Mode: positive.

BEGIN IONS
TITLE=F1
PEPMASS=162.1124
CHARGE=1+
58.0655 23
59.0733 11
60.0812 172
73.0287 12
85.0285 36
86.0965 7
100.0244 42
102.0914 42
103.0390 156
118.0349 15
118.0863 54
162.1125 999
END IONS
Ion formula C7H16NO3+; adduct and structure open. RT = 0.3 min.
Peak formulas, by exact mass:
m/z 162.1125 C7H16NO3+ precursor
m/z 118.0863 C5H12NO2+ (loss of C2H4O)
m/z 103.0390 C4H7O3+ (loss of C3H9N)
m/z 102.0914 C5H12NO+ (loss of C2H4O2)
m/z 86.0965 C5H12N+ (loss of C2H4O3)
m/z 85.0285 C4H5O2+ (loss of C3H11NO)
m/z 73.0287 C3H5O2+ (loss of C4H11NO)
m/z 60.0812 C3H10N+ (loss of C4H6O3)
m/z 58.0655 C3H8N+ (loss of C4H8O3)

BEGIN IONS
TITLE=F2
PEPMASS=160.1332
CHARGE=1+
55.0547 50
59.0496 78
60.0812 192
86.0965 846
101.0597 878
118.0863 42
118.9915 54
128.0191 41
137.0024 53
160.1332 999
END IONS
Ion formula C8H18NO2+; adduct and structure open. RT = 0.4 min.
Peak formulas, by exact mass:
m/z 160.1332 C8H18NO2+ precursor
m/z 118.0863 C5H12NO2+ (loss of C3H6)
m/z 101.0597 C5H9O2+ (loss of C3H9N)
m/z 86.0965 C5H12N+ (loss of C3H6O2)
m/z 60.0812 C3H10N+ (loss of C5H8O2)
m/z 59.0496 C3H7O+ (loss of C5H11NO)
m/z 55.0547 C4H7+ (loss of C4H11NO2)

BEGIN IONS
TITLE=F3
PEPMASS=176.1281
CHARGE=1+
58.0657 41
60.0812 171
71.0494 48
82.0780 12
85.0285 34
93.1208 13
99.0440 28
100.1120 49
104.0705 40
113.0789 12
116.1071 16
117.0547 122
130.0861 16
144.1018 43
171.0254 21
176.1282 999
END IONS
Ion formula C8H18NO3+; adduct and structure open. RT = 0.4 min.
Peak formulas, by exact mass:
m/z 176.1282 C8H18NO3+ precursor
m/z 144.1018 C7H14NO2+ (loss of CH4O)
m/z 130.0861 C6H12NO2+ (loss of C2H6O)
m/z 117.0547 C5H9O3+ (loss of C3H9N)
m/z 116.1071 C6H14NO+ (loss of C2H4O2)
m/z 104.0705 C4H10NO2+ (loss of C4H8O)
m/z 100.1120 C6H14N+ (loss of C2H4O3)
m/z 99.0440 C5H7O2+ (loss of C3H11NO)
m/z 85.0285 C4H5O2+ (loss of C4H13NO)
m/z 71.0494 C4H7O+ (loss of C4H11NO2)
m/z 60.0812 C3H10N+ (loss of C5H8O3)
m/z 58.0657 C3H8N+ (loss of C5H10O3)

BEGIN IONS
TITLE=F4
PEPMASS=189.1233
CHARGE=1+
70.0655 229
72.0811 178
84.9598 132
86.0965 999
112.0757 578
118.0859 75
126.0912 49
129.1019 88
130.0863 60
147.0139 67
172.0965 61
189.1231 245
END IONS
C8H17N2O3+; most likely C8H16N2O3 as [M+H]+. No structure assigned. Likely class: Carboxylic acids and derivatives. RT = 0.4 min.
Peak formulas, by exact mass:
m/z 189.1231 C8H17N2O3+ precursor
m/z 172.0965 C8H14NO3+ (loss of NH3)
m/z 130.0863 C6H12NO2+ (loss of C2H5NO)
m/z 129.1019 C6H13N2O+ (loss of C2H4O2)
m/z 126.0912 C7H12NO+ (loss of CH5NO2)
m/z 118.0859 C5H12NO2+ (loss of C3H5NO)
m/z 112.0757 C6H10NO+ (loss of C2H7NO2)
m/z 86.0965 C5H12N+ (loss of C3H5NO3)
m/z 72.0811 C4H10N+ (loss of C4H7NO3)
m/z 70.0655 C4H8N+ (loss of C4H9NO3)

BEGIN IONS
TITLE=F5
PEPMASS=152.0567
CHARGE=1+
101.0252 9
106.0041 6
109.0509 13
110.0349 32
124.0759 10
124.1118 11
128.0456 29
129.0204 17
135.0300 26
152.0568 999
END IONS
Ion formula C5H6N5O+; adduct and structure open. RT = 0.4 min.
Peak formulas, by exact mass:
m/z 152.0568 C5H6N5O+ precursor
m/z 135.0300 C5H3N4O+ (loss of NH3)
m/z 110.0349 C4H4N3O+ (loss of CH2N2)
m/z 109.0509 C4H5N4+ (loss of HNCO)
m/z 106.0041 C4N3O+ (loss of CH6N2)

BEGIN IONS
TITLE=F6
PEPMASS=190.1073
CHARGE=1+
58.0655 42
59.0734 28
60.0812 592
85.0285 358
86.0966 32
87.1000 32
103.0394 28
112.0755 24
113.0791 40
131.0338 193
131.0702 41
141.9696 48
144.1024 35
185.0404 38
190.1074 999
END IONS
Ion formula C8H16NO4+; adduct and structure open. RT = 0.5 min.
Peak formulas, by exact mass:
m/z 190.1074 C8H16NO4+ precursor
m/z 144.1024 C7H14NO2+ (loss of CH2O2)
m/z 131.0702 C6H11O3+ (loss of C2H5NO)
m/z 131.0338 C5H7O4+ (loss of C3H9N)
m/z 112.0755 C6H10NO+ (loss of C2H6O3)
m/z 103.0394 C4H7O3+ (loss of C4H9NO)
m/z 86.0966 C5H12N+ (loss of C3H4O4)
m/z 85.0285 C4H5O2+ (loss of C4H11NO2)
m/z 60.0812 C3H10N+ (loss of C5H6O4)
m/z 58.0655 C3H8N+ (loss of C5H8O4)

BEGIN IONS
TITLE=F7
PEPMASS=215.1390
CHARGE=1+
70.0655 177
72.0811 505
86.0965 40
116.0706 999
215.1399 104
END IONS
[M+H]+, C10H18N2O3, CC(C)C(N)C(=O)N1CCCC1C(=O)O, Valylproline [level 2]. RT = 0.5 min.
Peak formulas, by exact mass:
m/z 215.1399 C10H19N2O3+ precursor
m/z 116.0706 C5H10NO2+ (piece *N1CCCC1C(=O)O)
m/z 86.0965 C5H12N+ (loss of C5H7NO3)
m/z 72.0811 C4H10N+ valine immonium
m/z 70.0655 C4H8N+ pyrrolinium (proline/pyrrolidine immonium)

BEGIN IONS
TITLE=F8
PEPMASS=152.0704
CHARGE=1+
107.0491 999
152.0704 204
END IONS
Ion formula C8H10NO2+; adduct and structure open. RT = 0.5 min.
Peak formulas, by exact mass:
m/z 152.0704 C8H10NO2+ precursor
m/z 107.0491 C7H7O+ (loss of CH3NO)

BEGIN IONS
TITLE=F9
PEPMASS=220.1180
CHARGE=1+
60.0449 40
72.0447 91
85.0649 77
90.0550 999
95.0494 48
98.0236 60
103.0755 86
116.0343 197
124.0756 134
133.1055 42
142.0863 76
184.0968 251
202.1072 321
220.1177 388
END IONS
Putatively pantothenic acid (C9H17NO5, [M+H]+): CC(C)(CO)C(O)C(=O)NCCC(=O)O. RT = 0.5 min.
Peak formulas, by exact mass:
m/z 220.1177 C9H18NO5+ precursor
m/z 202.1072 C9H16NO4+ (loss of H2O)
m/z 184.0968 C9H14NO3+ (loss of 2 H2O)
m/z 142.0863 C7H12NO2+ (loss of C2H6O3)
m/z 124.0756 C7H10NO+ (loss of C2H8O4)
m/z 116.0343 C4H6NO3+ (piece *C(=O)NCCC(=O)O)
m/z 103.0755 C5H11O2+ (piece *C(O)C(C)(C)CO)
m/z 98.0236 C4H4NO2+ (loss of C5H14O3)
m/z 95.0494 C6H7O+ (loss of C3H11NO4)
m/z 90.0550 C3H8NO2+ (loss of C6H10O3)
m/z 85.0649 C5H9O+ (loss of C4H9NO4)
m/z 72.0447 C3H6NO+ (loss of C6H12O4)

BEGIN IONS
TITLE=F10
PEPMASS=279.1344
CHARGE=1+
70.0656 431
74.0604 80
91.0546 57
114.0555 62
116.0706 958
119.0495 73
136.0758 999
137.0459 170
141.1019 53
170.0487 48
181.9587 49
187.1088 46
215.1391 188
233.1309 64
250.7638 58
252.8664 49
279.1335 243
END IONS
C14H18N2O4, [M+H]+: tyrosyl-proline or an isomer (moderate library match). NC(Cc1ccc(O)cc1)C(=O)N1CCCC1C(=O)O. RT = 0.6 min.
Peak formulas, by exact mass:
m/z 279.1335 C14H19N2O4+ precursor
m/z 136.0758 C8H10NO+ (loss of C6H9NO3)
m/z 119.0495 C8H7O+ (loss of C6H12N2O3)
m/z 116.0706 C5H10NO2+ (loss of C9H9NO2)
m/z 114.0555 C5H8NO2+ (loss of C9H11NO2)
m/z 91.0546 C7H7+ (loss of C7H12N2O4)
m/z 70.0656 C4H8N+

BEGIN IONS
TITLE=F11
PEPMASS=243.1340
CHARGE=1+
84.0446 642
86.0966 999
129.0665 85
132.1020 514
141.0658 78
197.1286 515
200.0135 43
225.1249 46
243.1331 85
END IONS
C11H19N2O4+; most likely C11H18N2O4 as [M+H]+. No structure assigned. RT = 0.6 min.
Possible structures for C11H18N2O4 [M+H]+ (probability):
3-(5-butan-2-yl-3,6-dioxopiperazin-2-yl)propanoic acid, CCC(C)C1NC(=O)C(CCC(=O)O)NC1=O (6%)
PyroglutamylIsoleucine, CCC(C)C(NC(=O)C1CCC(=O)N1)C(=O)O (6%)
Pyroglutamylleucine, CC(C)CC(NC(=O)C1CCC(=O)N1)C(=O)O (5%)
other (83%)
Peak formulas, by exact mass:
m/z 243.1331 C11H19N2O4+ precursor
m/z 197.1286 C10H17N2O2+ (loss of CH2O2)
m/z 141.0658 C6H9N2O2+ (loss of C5H10O2)
m/z 132.1020 C6H14NO2+ (loss of C5H5NO2)
m/z 129.0665 C5H9N2O2+ (loss of C6H10O2)
m/z 86.0966 C5H12N+ (loss of C6H7NO4)
m/z 84.0446 C4H6NO+ (loss of C7H13NO3)

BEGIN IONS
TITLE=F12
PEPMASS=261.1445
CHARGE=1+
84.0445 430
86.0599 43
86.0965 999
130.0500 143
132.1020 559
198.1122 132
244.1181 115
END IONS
Putatively gamma-Glutamylleucine (C11H20N2O5, [M+H]+): CC(C)CC(NC(=O)CCC(N)C(=O)O)C(=O)O Regioisomers cannot be ruled out by MS2. RT = 1.0 min.
Peak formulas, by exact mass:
m/z 244.1181 C11H18NO5+ (loss of NH3)
m/z 198.1122 C10H16NO3+ (loss of CH5NO2)
m/z 132.1020 C6H14NO2+ (loss of C5H7NO3)
m/z 130.0500 C5H8NO3+ (loss of C6H13NO2)
m/z 86.0965 C5H12N+ (loss of C6H9NO5)
m/z 86.0599 C4H8NO+ (loss of C7H13NO4)
m/z 84.0445 C4H6NO+ (loss of C7H15NO4)

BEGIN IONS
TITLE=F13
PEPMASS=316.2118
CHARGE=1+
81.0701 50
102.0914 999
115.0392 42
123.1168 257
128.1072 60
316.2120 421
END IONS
C16H30NO5+; most likely C16H29NO5 as [M+H]+. No structure assigned. RT = 1.9 min.
Possible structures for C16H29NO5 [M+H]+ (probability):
COC(=O)CCC(=O)OCCN1C(C)(C)CC(O)CC1(C)C (11%)
CC1(C)CC(OC(=O)CCCC(=O)O)CC(C)(C)N1CCO (in silico) (3%)
COC(=O)CCC(=O)OC1CC(C)(C)N(CCO)C(C)(C)C1 (in silico) (3%)
other (83%)
Peak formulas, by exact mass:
m/z 316.2120 C16H30NO5+ precursor
m/z 128.1072 C7H14NO+ (loss of C9H16O4)
m/z 123.1168 C9H15+ (loss of C7H15NO5)
m/z 115.0392 C5H7O3+
m/z 102.0914 C5H12NO+
m/z 81.0701 C6H9+

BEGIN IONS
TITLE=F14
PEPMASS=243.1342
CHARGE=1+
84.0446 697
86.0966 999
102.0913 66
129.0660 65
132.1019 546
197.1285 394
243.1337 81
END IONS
Ion formula C11H19N2O4+; adduct and structure open. RT = 2.3 min.
Peak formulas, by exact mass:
m/z 243.1337 C11H19N2O4+ precursor
m/z 197.1285 C10H17N2O2+ (loss of CH2O2)
m/z 132.1019 C6H14NO2+ (loss of C5H5NO2)
m/z 129.0660 C5H9N2O2+ (loss of C6H10O2)
m/z 102.0913 C5H12NO+ (loss of C6H7NO3)
m/z 86.0966 C5H12N+ (loss of C6H7NO4)
m/z 84.0446 C4H6NO+ (loss of C7H13NO3)

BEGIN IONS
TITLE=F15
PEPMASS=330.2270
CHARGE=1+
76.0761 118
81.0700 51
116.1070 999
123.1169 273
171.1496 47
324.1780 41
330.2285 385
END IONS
C17H32NO5+; most likely C17H31NO5 as [M+H]+. No structure assigned. RT = 2.6 min.
Possible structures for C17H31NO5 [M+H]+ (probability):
COCCN1C(C)(C)CC(OC(=O)CCCC(=O)O)CC1(C)C (in silico) (9%)
COCCN1C(C)(C)CC(OC(=O)CCC(=O)OC)CC1(C)C (in silico) (6%)
other (85%)
Peak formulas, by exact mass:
m/z 330.2285 C17H32NO5+ precursor
m/z 123.1169 C9H15+
m/z 116.1070 C6H14NO+
m/z 81.0700 C6H9+
m/z 76.0761 C3H10NO+

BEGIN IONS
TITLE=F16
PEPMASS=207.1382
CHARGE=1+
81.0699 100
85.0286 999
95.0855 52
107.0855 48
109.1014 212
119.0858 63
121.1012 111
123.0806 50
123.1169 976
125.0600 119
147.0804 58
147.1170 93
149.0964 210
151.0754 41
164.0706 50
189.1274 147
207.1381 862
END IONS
Ion formula C13H19O2+; adduct and structure open. RT = 2.6 min.
Peak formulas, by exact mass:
m/z 207.1381 C13H19O2+ precursor
m/z 189.1274 C13H17O+ (loss of H2O)
m/z 151.0754 C9H11O2+ (loss of C4H8)
m/z 149.0964 C10H13O+ (loss of C3H6O)
m/z 147.1170 C11H15+ (loss of C2H4O2)
m/z 147.0804 C10H11O+ (loss of C3H8O)
m/z 125.0600 C7H9O2+ (loss of C6H10)
m/z 123.1169 C9H15+ (loss of C4H4O2)
m/z 123.0806 C8H11O+ (loss of C5H8O)
m/z 119.0858 C9H11+ (loss of C4H8O2)
m/z 109.1014 C8H13+ (loss of C5H6O2)
m/z 107.0855 C8H11+ (loss of C5H8O2)
m/z 95.0855 C7H11+ (loss of C6H8O2)
m/z 85.0286 C4H5O2+ (loss of C9H14)
m/z 81.0699 C6H9+ (loss of C7H10O2)

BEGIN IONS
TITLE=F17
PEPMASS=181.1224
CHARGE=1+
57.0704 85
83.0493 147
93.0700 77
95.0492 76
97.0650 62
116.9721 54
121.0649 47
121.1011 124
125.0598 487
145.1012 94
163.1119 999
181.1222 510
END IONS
C11H17O2+; most likely C11H16O2 as [M+H]+. No structure assigned. RT = 2.6 min.
Possible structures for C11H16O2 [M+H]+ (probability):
3-methyl-1-(7-oxabicyclo[2.2.1]heptan-2-yl)but-2-en-1-one, CC(C)=CC(=O)C1CC2CCC1O2 (9%)
2,2-dimethyl-5,6,7,8-tetrahydro-3H-chromen-4-one, CC1(C)CC(=O)C2=C(CCCC2)O1 (6%)
CC(C)=CC(=O)CC1CCCC1=O (in silico) (3%)
other (82%)
Peak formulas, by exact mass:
m/z 181.1222 C11H17O2+ precursor
m/z 163.1119 C11H15O+ (loss of H2O)
m/z 145.1012 C11H13+ (loss of 2 H2O)
m/z 125.0598 C7H9O2+ (loss of C4H8)
m/z 121.0649 C8H9O+ (loss of C3H8O)
m/z 97.0650 C6H9O+ (loss of C5H8O)
m/z 95.0492 C6H7O+ (loss of C5H10O)
m/z 93.0700 C7H9+ (loss of C4H8O2)
m/z 83.0493 C5H7O+ (loss of C6H10O)
m/z 57.0704 C4H9+ (loss of C7H8O2)

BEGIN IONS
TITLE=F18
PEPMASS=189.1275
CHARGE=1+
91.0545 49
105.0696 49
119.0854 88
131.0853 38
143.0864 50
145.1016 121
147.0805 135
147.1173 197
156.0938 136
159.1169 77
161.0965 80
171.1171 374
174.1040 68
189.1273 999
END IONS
Ion formula C13H17O+; adduct and structure open. RT = 2.7 min.
Peak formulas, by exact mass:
m/z 189.1273 C13H17O+ precursor
m/z 174.1040 C12H14O+•
m/z 171.1171 C13H15+ (loss of H2O)
m/z 161.0965 C11H13O+ (loss of C2H4)
m/z 159.1169 C12H15+ (loss of CH2O)
m/z 156.0938 C12H12+•
m/z 147.1173 C11H15+ (loss of C2H2O)
m/z 147.0805 C10H11O+ (loss of C3H6)
m/z 145.1016 C11H13+ (loss of C2H4O)
m/z 143.0864 C11H11+ (loss of C2H6O)
m/z 131.0853 C10H11+ (loss of C3H6O)
m/z 119.0854 C9H11+ (loss of C4H6O)
m/z 105.0696 C8H9+ (loss of C5H8O)
m/z 91.0545 C7H7+ (loss of C6H10O)

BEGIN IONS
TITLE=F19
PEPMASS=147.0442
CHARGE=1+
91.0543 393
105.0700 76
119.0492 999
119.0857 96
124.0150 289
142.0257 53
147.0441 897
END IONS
Ion formula C9H7O2+; adduct and structure open. RT = 2.7 min.
Peak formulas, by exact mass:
m/z 147.0441 C9H7O2+ precursor
m/z 119.0492 C8H7O+ (loss of CO)
m/z 91.0543 C7H7+ (loss of C2O2)

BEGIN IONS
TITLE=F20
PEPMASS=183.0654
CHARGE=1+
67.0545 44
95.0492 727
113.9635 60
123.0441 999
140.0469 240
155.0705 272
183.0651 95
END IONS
Level 2: Syringaldehyde | C9H10O4 | [M+H]+ | COc1cc(C=O)cc(OC)c1O. RT = 2.7 min.
Peak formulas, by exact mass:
m/z 183.0651 C9H11O4+ precursor
m/z 155.0705 C8H11O3+ (loss of CO)
m/z 140.0469 C7H8O3+•
m/z 123.0441 C7H7O2+ (loss of C2H4O2)
m/z 95.0492 C6H7O+ (loss of C3H4O3)
m/z 67.0545 C5H7+ (loss of C4H4O4)

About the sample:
Source given for the study: environmental samples
Mass spectrometer: Q Exactive
This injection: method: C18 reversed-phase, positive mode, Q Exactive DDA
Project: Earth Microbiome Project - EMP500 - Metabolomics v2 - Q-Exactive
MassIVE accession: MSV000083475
